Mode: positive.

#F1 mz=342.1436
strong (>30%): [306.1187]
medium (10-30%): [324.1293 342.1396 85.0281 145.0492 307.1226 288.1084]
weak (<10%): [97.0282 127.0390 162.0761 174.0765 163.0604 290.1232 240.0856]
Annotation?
Ion formula C12H24NO10+; adduct and structure open. RT 0.8 min.
Peak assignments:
85.0281 C4H5O2+
97.0282 C5H5O2+
127.0390 C6H7O3+
145.0492 C6H9O4+ loss of C6H15NO6
162.0761 C6H12NO4+ loss of C6H12O6
163.0604 C6H11O5+ loss of C6H13NO5
174.0765 C7H12NO4+ loss of C5H12O6
288.1084 C12H18NO7+ loss of 3 H2O
306.1187 C12H20NO8+ loss of 2 H2O
324.1293 C12H22NO9+ loss of H2O
342.1396 precursor

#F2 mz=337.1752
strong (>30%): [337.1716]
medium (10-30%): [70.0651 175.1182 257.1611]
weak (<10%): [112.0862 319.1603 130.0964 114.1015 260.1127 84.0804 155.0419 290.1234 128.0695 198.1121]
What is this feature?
Likely formula C12H24N4O7 ([M+H]+, ion C12H25N4O7+). RT 0.8 min.
Chance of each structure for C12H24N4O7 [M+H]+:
N2-Fructopyranosylarginine, N=C(N)NCCCC(NCC1(O)OCC(O)C(O)C1O)C(=O)O 0.22
NC(N)=NCCCC(NCC(=O)C(O)C(O)C(O)CO)C(=O)O 0.09
NC(N)=NCCCC(NC1C(O)OC(CO)C(O)C1O)C(=O)O 0.05
none of these 0.64
Peak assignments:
70.0651 C4H8N+
84.0804 C5H10N+
112.0862 C5H10N3+
114.1015 C5H12N3+
130.0964 C5H12N3O+
175.1182 C6H15N4O2+ loss of C6H10O5
198.1121 C10H16NO3+ loss of C2H9N3O4
257.1611 C11H21N4O3+ loss of CH4O4
260.1127 C11H18NO6+ loss of CH7N3O
319.1603 C12H23N4O6+ loss of H2O
337.1716 precursor

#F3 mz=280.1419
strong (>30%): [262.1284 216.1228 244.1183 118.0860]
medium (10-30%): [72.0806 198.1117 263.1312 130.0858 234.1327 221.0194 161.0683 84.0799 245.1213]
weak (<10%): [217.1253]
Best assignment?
Likely formula C11H21NO7 ([M+H]+, ion C11H22NO7+). Likely class: Carboxylic acids and derivatives. RT 0.9 min.
Chance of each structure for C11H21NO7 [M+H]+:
N-(1-Deoxy-1-fructosyl)valine, CC(C)C(NCC1(O)OC(CO)C(O)C1O)C(=O)O 0.15
CC(C)C(NCC(=O)C(O)C(O)C(O)CO)C(=O)O 0.08
N-(1-deoxy-fructopyranos-1-yl)-valine betaine, CC(C)C(NCC1(O)OCC(O)C(O)C1O)C(=O)O 0.07
none of these 0.70
Peak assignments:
72.0806 C4H10N+
84.0799 C5H10N+ loss of C6H12O7
118.0860 C5H12NO2+ loss of C6H10O5
130.0858 C6H12NO2+ loss of C5H10O5
198.1117 C10H16NO3+ loss of CH6O4
216.1228 C10H18NO4+ loss of CH2O2 + H2O
234.1327 C10H20NO5+ loss of CH2O2
244.1183 C11H18NO5+ loss of 2 H2O
262.1284 C11H20NO6+ loss of H2O

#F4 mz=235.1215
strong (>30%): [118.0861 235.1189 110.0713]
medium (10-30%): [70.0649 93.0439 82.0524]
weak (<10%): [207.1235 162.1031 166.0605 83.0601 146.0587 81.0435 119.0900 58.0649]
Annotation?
Ion formula C11H15N4O2+; adduct and structure open. Likely class: Carboxylic acids and derivatives. RT 0.9 min.
Peak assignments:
58.0649 C3H8N+ loss of C8H7N3O2
70.0649 C4H8N+ loss of C7H7N3O2
83.0601 C4H7N2+ loss of C7H8N2O2
93.0439 C5H5N2+ loss of C6H10N2O2
110.0713 C5H8N3+ loss of C6H7NO2
118.0861 C5H12NO2+ loss of C6H3N3
162.1031 C9H12N3+ loss of C2H3NO2
166.0605 C7H8N3O2+ loss of C4H7N
207.1235 C10H15N4O+ loss of CO
235.1189 precursor

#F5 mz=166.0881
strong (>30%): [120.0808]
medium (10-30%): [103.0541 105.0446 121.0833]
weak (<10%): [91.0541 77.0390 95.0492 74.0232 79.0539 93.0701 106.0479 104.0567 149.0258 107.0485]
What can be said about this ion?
Level 3: C9H11NO2 | [M+H]+ | Phenylalanine or isomer | NC(Cc1ccccc1)C(=O)O. (Organic acids and derivatives / Carboxylic acids and derivatives). RT 1.0 min.
Peak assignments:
77.0390 C6H5+ loss of C3H7NO2
79.0539 C6H7+ loss of C3H5NO2
91.0541 C7H7+ loss of C2H5NO2
93.0701 C7H9+ loss of C2H3NO2
103.0541 C8H7+ loss of CH5NO2
120.0808 C8H10N+ loss of CH2O2

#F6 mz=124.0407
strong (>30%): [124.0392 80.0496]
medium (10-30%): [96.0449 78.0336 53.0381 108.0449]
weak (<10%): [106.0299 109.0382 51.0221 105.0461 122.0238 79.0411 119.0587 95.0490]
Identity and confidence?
Formula C6H5NO2, ion [M+H]+. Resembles nicotinic acid (O=C(O)c1cccnc1) but not peak for peak; possibly an isomer. Could also be Isonicotinic acid (O=C(O)c1ccncc1). Class: Organoheterocyclic compounds > Pyridines and derivatives. RT 1.0 min.
Peak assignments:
53.0381 C4H5+ loss of C2HNO2
78.0336 C5H4N+ loss of CH2O2
80.0496 C5H6N+ loss of CO2
96.0449 C5H6NO+ loss of CO
124.0392 precursor

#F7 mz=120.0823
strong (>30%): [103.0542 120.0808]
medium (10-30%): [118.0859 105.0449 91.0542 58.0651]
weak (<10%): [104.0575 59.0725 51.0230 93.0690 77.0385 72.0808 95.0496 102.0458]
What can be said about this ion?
Ion formula C8H10N+; adduct and structure open. May be an in-source fragment. RT 1.1 min.
Peak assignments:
51.0230 C4H3+ loss of C4H7N
77.0385 C6H5+ loss of C2H5N
91.0542 C7H7+ loss of CH3N
93.0690 C7H9+ loss of HCN
103.0542 C8H7+ loss of NH3
120.0808 precursor

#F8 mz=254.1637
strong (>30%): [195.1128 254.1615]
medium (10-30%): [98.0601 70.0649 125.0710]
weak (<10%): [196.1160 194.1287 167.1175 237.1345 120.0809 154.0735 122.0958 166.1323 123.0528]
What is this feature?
Ion formula C11H20N5O2+; adduct and structure open. RT 1.1 min.
Peak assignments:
70.0649 C4H8N+ loss of C7H12N4O2
98.0601 C5H8NO+ loss of C6H12N4O
120.0809 C8H10N+ loss of C3H10N4O2
125.0710 C6H9N2O+ loss of C5H11N3O
167.1175 C9H15N2O+ loss of C2H5N3O
194.1287 C10H16N3O+ loss of CH4N2O
195.1128 C10H15N2O2+ loss of CH5N3
237.1345 C11H17N4O2+ loss of NH3
254.1615 precursor

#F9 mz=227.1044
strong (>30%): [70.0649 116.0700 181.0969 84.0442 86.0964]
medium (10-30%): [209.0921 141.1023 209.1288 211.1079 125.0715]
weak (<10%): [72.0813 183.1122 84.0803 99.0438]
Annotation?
Formula C10H14N2O4, ion [M+H]+. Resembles PyroGlu-Pro (O=C1CCC(C(=O)N2CCCC2C(=O)O)N1) but not peak for peak; possibly an isomer. RT 1.1 min.
Peak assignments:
70.0649 C4H8N+ loss of C6H7NO4
72.0813 C4H10N+ loss of C6H5NO4
84.0442 C4H6NO+ loss of C6H9NO3
84.0803 C5H10N+ loss of C5H5NO4
86.0964 C5H12N+ loss of C5H3NO4
116.0700 C5H10NO2+ loss of C5H5NO2
125.0715 C6H9N2O+ loss of C4H6O3
141.1023 C7H13N2O+ loss of C3H2O3
181.0969 C9H13N2O2+ loss of CH2O2
209.0921 C10H13N2O3+ loss of H2O

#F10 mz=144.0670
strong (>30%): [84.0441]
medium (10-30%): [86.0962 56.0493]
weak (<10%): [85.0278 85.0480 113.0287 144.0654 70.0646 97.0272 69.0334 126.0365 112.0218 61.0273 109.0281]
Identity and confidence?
Ion formula C6H10NO3+; adduct and structure open. May be an in-source fragment. RT 1.2 min.
Peak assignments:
56.0493 C3H6N+ loss of C3H4O3
84.0441 C4H6NO+ loss of C2H4O2
85.0278 C4H5O2+ loss of C2H5NO
144.0654 precursor

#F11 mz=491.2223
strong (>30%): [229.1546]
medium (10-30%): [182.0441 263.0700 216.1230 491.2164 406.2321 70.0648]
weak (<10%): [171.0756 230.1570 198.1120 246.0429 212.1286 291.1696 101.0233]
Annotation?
Likely formula C20H34N4O8S ([M+H]+, ion C20H35N4O8S+). Likely class: Polypeptides. RT 1.2 min.
Peak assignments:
70.0648 C4H8N+
101.0233 C4H5O3+
171.0756 C7H11N2O3+
182.0441 C8H8NO4+
198.1120 C10H16NO3+
212.1286 C11H18NO3+
216.1230 C10H18NO4+
229.1546 C11H21N2O3+
246.0429 C9H12NO5S+
291.1696 C16H23N2O3+
491.2164 precursor

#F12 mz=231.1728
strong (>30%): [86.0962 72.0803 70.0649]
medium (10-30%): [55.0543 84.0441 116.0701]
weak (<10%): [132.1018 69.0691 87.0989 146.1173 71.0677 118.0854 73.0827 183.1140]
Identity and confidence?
Likely formula C11H22N2O3 ([M+H]+, ion C11H23N2O3+). Likely class: Carboxylic acids and derivatives. RT 1.2 min.
Peak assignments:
55.0543 C4H7+ loss of C7H16N2O3
69.0691 C5H9+ loss of C6H14N2O3
70.0649 C4H8N+ loss of C7H15NO3
72.0803 C4H10N+ loss of C7H13NO3
84.0441 C4H6NO+ loss of C7H17NO2
86.0962 C5H12N+ loss of C6H11NO3
116.0701 C5H10NO2+ loss of C6H13NO
118.0854 C5H12NO2+ loss of C6H11NO
132.1018 C6H14NO2+ loss of C5H9NO
146.1173 C7H16NO2+ loss of C4H7NO

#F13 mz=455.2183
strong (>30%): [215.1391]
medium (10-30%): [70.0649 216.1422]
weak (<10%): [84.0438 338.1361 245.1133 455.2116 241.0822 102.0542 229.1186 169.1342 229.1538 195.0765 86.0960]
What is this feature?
Likely formula C20H30N4O8 ([M+H]+, ion C20H31N4O8+). RT 1.2 min.
Chance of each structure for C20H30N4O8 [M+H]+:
CC(C)C(NC(=O)C1CCCN1C(=O)C(CCC(=O)O)NC(=O)C1CCC(=O)N1)C(=O)O (in silico) 0.20
none of these 0.80
Peak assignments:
70.0649 C4H8N+
84.0438 C4H6NO+
215.1391 C10H19N2O3+
245.1133 C10H17N2O5+
455.2116 precursor

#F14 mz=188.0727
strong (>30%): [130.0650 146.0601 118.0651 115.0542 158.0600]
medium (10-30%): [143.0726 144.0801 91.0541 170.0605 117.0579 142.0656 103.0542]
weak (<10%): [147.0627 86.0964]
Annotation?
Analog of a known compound (O=C(O)Cn1ccc(=O)c2ccccc21); mass difference -15.9949, -O. 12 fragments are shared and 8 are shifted. That gives C11H9NO2 ([M+H]+). The scaffold is a hypothesis. RT 1.3 min.
Peak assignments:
91.0541 C7H7+ loss of C4H3NO2
103.0542 C8H7+ loss of C3H3NO2
115.0542 C9H7+ loss of C2H3NO2
117.0579 C8H7N+•
118.0651 C8H8N+ loss of C3H2O2
130.0650 C9H8N+ loss of C2H2O2
142.0656 C10H8N+ loss of CH2O2
143.0726 C10H9N+•
144.0801 C10H10N+ loss of CO2
146.0601 C9H8NO+ loss of C2H2O
158.0600 C10H8NO+ loss of CH2O
170.0605 C11H8NO+ loss of H2O

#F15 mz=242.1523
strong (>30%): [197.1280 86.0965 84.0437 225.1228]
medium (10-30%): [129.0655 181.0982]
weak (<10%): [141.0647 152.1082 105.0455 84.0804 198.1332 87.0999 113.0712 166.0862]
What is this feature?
Likely formula C11H19N3O3 ([M+H]+, ion C11H20N3O3+). Likely class: Carboxylic acids and derivatives. RT 1.3 min.
Chance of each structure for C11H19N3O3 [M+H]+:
CC(C)CC1NC(=O)C(CCC(N)=O)NC1=O 0.50
CC(C)CC(NC(=O)C1CCC(=O)N1)C(N)=O 0.14
none of these 0.36
Peak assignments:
84.0437 C4H6NO+ loss of C7H14N2O2
84.0804 C5H10N+ loss of C6H10N2O3
86.0965 C5H12N+ loss of C6H8N2O3
105.0455 C6H5N2+ loss of C5H15NO3
113.0712 C5H9N2O+ loss of C6H11NO2
129.0655 C5H9N2O2+ loss of C6H11NO
141.0647 C6H9N2O2+ loss of C5H11NO
166.0862 C9H12NO2+ loss of C2H8N2O
181.0982 C9H13N2O2+ loss of C2H7NO
197.1280 C10H17N2O2+ loss of CH3NO
225.1228 C11H17N2O3+ loss of NH3

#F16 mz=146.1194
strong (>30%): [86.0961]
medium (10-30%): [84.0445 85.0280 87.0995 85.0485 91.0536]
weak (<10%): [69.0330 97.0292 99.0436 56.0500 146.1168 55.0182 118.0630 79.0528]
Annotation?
Ion formula C7H16NO2+; adduct and structure open. Likely class: Carboxylic acids and derivatives. RT 1.3 min.
Peak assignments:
55.0182 C3H3O+ loss of C4H13NO
56.0500 C3H6N+ loss of C4H10O2
69.0330 C4H5O+ loss of C3H11NO
84.0445 C4H6NO+ loss of C3H10O
86.0961 C5H12N+ loss of C2H4O2
146.1168 precursor

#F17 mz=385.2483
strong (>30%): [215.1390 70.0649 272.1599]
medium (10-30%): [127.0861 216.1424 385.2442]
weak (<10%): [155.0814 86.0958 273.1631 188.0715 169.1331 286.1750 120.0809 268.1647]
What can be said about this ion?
Likely formula C18H32N4O5 ([M+H]+, ion C18H33N4O5+). Likely class: Polypeptides. RT 1.4 min.
Chance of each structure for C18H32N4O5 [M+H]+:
CC(C)CC(N)C(=O)NCC(=O)N1CCCC1C(=O)NC(C(=O)O)C(C)C (in silico) 0.11
CCC(C)C(N)C(=O)NCC(=O)N1CCCC1C(=O)NC(C(=O)O)C(C)C (in silico) 0.09
none of these 0.80
Peak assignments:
70.0649 C4H8N+
86.0958 C5H12N+
127.0861 C6H11N2O+
155.0814 C7H11N2O2+
169.1331 C9H17N2O+
188.0715 C11H10NO2+ loss of C7H23N3O3
215.1390 C10H19N2O3+ loss of C8H14N2O2
272.1599 C12H22N3O4+ loss of C6H11NO
286.1750 C13H24N3O4+ loss of C5H9NO
385.2442 precursor

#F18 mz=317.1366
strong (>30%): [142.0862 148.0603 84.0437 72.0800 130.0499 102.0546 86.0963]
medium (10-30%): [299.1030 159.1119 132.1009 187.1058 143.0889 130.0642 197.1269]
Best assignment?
Likely formula C13H20N2O7 ([M+H]+, ion C13H21N2O7+). Likely class: Carboxylic acids and derivatives. RT 1.4 min.
Peak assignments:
72.0800 C4H10N+
84.0437 C4H6NO+
86.0963 C5H12N+
102.0546 C4H8NO2+
130.0499 C5H8NO3+ loss of C8H13NO4
130.0642 C9H8N+ loss of C4H13NO7
132.1009 C6H14NO2+ loss of C7H7NO5
142.0862 C7H12NO2+ loss of C6H9NO5
148.0603 C5H10NO4+ loss of C8H11NO3
159.1119 C7H15N2O2+ loss of C6H6O5
197.1269 C10H17N2O2+ loss of C3H4O5

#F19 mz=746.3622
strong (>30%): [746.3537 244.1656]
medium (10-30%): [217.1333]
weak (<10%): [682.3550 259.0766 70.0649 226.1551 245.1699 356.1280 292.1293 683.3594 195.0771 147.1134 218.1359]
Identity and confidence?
Likely formula C35H51N7O9S ([M+H]+, ion C35H52N7O9S+). Likely class: Polypeptides. RT 1.5 min.
Chance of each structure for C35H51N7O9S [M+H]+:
CS(=O)CCC(NC(=O)C1CCC(=O)N1)C(=O)N1CCCC1C(=O)NC(Cc1ccccc1)C(=O)N1CCCC1C(=O)NC(CCCCN)C(=O)O (in silico) 0.20
none of these 0.80
Peak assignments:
70.0649 C4H8N+
147.1134 C6H15N2O2+
195.0771 C9H11N2O3+
217.1333 C13H17N2O+
226.1551 C11H20N3O2+
244.1656 C11H22N3O3+
746.3537 precursor

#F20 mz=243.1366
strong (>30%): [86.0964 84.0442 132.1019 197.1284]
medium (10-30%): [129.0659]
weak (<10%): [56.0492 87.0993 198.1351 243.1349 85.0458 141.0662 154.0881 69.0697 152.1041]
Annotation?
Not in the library, but it fragments like Pyroglutamylvaline (CC(C)C(NC(=O)C1CCC(=O)N1)C(=O)O) offset by +14.0157 = +CH2. (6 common, 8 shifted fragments) So [M+H]+ of C11H18N2O4. Suggests one more CH2 (methylated form or homolog). The formula is firmer than the structure. RT 1.6 min.
Peak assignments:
56.0492 C3H6N+ loss of C8H13NO4
69.0697 C5H9+ loss of C6H10N2O4
84.0442 C4H6NO+ loss of C7H13NO3
86.0964 C5H12N+ loss of C6H7NO4
129.0659 C5H9N2O2+ loss of C6H10O2
132.1019 C6H14NO2+ loss of C5H5NO2
197.1284 C10H17N2O2+ loss of CH2O2
243.1349 precursor

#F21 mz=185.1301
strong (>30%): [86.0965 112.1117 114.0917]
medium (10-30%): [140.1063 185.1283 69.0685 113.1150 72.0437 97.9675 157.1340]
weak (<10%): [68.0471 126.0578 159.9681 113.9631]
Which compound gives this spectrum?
Likely formula C9H16N2O2 ([M+H]+, ion C9H17N2O2+). Likely class: Carboxylic acids and derivatives. RT 1.6 min.
Chance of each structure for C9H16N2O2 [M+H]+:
3-[(2S)-Butan-2-yl]-6-methylpiperazine-2,5-dione, CCC(C)C1NC(=O)C(C)NC1=O 0.32
3-methyl-6-(2-methylpropyl)piperazine-2,5-dione, CC(C)CC1NC(=O)C(C)NC1=O 0.07
none of these 0.61
Peak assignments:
72.0437 C3H6NO+ loss of C6H11NO
86.0965 C5H12N+ loss of C4H5NO2
112.1117 C7H14N+ loss of C2H3NO2
114.0917 C6H12NO+ loss of C3H5NO
140.1063 C8H14NO+ loss of CH3NO
157.1340 C8H17N2O+ loss of CO
185.1283 precursor

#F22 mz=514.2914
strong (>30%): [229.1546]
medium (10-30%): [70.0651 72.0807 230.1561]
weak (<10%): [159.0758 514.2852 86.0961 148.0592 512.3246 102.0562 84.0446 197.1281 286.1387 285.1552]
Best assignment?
Likely formula C23H39N5O8 ([M+H]+, ion C23H40N5O8+). RT 1.7 min.
Peak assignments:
70.0651 C4H8N+
72.0807 C4H10N+
84.0446 C4H6NO+
86.0961 C5H12N+
159.0758 C6H11N2O3+
229.1546 C11H21N2O3+
514.2852 precursor

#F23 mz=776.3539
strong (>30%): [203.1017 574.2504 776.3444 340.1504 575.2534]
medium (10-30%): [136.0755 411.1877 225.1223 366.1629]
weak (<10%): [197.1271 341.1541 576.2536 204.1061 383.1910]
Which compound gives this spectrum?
Likely formula C35H49N7O13 ([M+H]+, ion C35H50N7O13+). Likely class: Polypeptides. RT 1.8 min.
Chance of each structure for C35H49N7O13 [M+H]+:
CC(C)CC(NC(=O)C1CCC(=O)N1)C(=O)NC(CC(=O)O)C(=O)NC(C)C(=O)NC(Cc1ccc(O)cc1)C(=O)N1CCCC1C(=O)NC(CO)C(=O)O (in silico) 0.15
none of these 0.85
Peak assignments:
136.0755 C8H10NO+
203.1017 C8H15N2O4+
225.1223 C11H17N2O3+
776.3444 precursor

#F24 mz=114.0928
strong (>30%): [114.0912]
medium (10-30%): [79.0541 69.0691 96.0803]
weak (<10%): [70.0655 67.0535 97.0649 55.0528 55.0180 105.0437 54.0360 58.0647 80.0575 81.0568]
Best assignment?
Ion formula C6H12NO+; adduct and structure open. RT 1.8 min.
Peak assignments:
55.0180 C3H3O+ loss of C3H9N
58.0647 C3H8N+ loss of C3H4O
67.0535 C5H7+ loss of CH5NO
69.0691 C5H9+ loss of CH3NO
70.0655 C4H8N+ loss of C2H4O
79.0541 C6H7+ loss of H2O + NH3
96.0803 C6H10N+ loss of H2O
97.0649 C6H9O+ loss of NH3
114.0912 precursor

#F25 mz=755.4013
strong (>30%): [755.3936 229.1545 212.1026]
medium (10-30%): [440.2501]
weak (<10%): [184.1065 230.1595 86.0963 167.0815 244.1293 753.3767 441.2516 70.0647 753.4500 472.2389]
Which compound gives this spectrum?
Likely formula C33H54N8O12 ([M+H]+, ion C33H55N8O12+). RT 2.0 min.
Peak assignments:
70.0647 C4H8N+
86.0963 C5H12N+
167.0815 C8H11N2O2+
184.1065 C6H12N6O+•
212.1026 C9H14N3O3+
229.1545 C11H21N2O3+
755.3936 precursor

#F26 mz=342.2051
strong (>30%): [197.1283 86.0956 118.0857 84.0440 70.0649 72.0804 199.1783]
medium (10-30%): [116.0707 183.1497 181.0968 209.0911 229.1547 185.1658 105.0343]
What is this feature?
Likely formula C16H27N3O5 ([M+H]+, ion C16H28N3O5+). RT 2.0 min.
Peak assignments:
70.0649 C4H8N+
72.0804 C4H10N+
84.0440 C4H6NO+
86.0956 C5H12N+
105.0343 C7H5O+
116.0707 C5H10NO2+
118.0857 C5H12NO2+
181.0968 C9H13N2O2+ loss of C7H15NO3
183.1497 C10H19N2O+ loss of C6H9NO4
185.1658 C10H21N2O+ loss of C6H7NO4
197.1283 C10H17N2O2+ loss of C6H11NO3
209.0911 C10H13N2O3+ loss of C6H15NO2
229.1547 C11H21N2O3+ loss of C5H7NO2

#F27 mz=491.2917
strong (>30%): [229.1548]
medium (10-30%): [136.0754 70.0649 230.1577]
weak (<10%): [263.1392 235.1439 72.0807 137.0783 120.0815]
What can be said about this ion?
Ion formula C25H39N4O6+; adduct and structure open. Likely class: Carboxylic acids and derivatives. RT 2.1 min.
Peak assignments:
70.0649 C4H8N+
136.0754 C8H10NO+
229.1548 C11H21N2O3+
235.1439 C13H19N2O2+
263.1392 C14H19N2O3+

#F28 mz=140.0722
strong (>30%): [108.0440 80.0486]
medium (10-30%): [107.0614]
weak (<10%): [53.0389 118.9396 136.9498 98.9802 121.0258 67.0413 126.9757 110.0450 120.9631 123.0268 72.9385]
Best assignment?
Likely formula C7H9NO2 ([M+H]+, ion C7H10NO2+). RT 2.1 min.
Chance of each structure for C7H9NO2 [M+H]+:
5-(methoxymethyl)-1h-pyrrole-2-carbaldehyde, COCc1ccc(C=O)[nH]1 0.17
methyl 1,4-dihydropyridine-3-carboxylate, COC(=O)C1=CNC=CC1 0.04
none of these 0.79
Peak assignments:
53.0389 C4H5+ loss of C3H5NO2
80.0486 C5H6N+ loss of C2H4O2
108.0440 C6H6NO+ loss of CH4O

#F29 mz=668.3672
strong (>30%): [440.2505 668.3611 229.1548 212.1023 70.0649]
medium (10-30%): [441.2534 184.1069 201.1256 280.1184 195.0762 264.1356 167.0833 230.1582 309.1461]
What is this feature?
Likely formula C30H49N7O10 ([M+H]+, ion C30H50N7O10+). RT 2.1 min.
Peak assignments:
70.0649 C4H8N+
184.1069 C8H14N3O2+
195.0762 C9H11N2O3+
201.1256 C12H15N3+•
212.1023 C9H14N3O3+
229.1548 C11H21N2O3+
668.3611 precursor

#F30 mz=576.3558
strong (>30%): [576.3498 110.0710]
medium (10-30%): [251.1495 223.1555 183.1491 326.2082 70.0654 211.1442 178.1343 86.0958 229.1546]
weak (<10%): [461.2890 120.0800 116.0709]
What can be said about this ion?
Likely formula C28H45N7O6 ([M+H]+, ion C28H46N7O6+). Likely class: Polypeptides. RT 2.1 min.
Chance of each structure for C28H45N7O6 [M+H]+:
CC(C)CC(NC(=O)C1CCCN1C(=O)C(CC(C)C)NC(=O)C(N)Cc1cnc[nH]1)C(=O)N1CCCC1C(=O)O 0.30
CC(C)CC(N)C(=O)NC(Cc1cnc[nH]1)C(=O)N1CCCC1C(=O)NC(CC(C)C)C(=O)N1CCCC1C(=O)O (in silico) 0.04
none of these 0.66
Peak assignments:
70.0654 C4H8N+
86.0958 C5H12N+
110.0710 C5H8N3+
116.0709 C5H10NO2+
120.0800 C8H10N+
178.1343 C10H16N3+
183.1491 C10H19N2O+
211.1442 C11H19N2O2+
223.1555 C11H19N4O+
229.1546 C11H21N2O3+
576.3498 precursor

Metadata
Mass spectrometer: Xevo G2 Q-Tof
Study design: Saprobic Stachybotrys fungi isolated from semi-arid regions of Brazil were cultured with different additives, likely to induce spirolactam/spirolactone metabolites. Each treatment has a matching blank (medium) sample.
Run details: run type: medium control
Data set: Stachybotrys at
Accession: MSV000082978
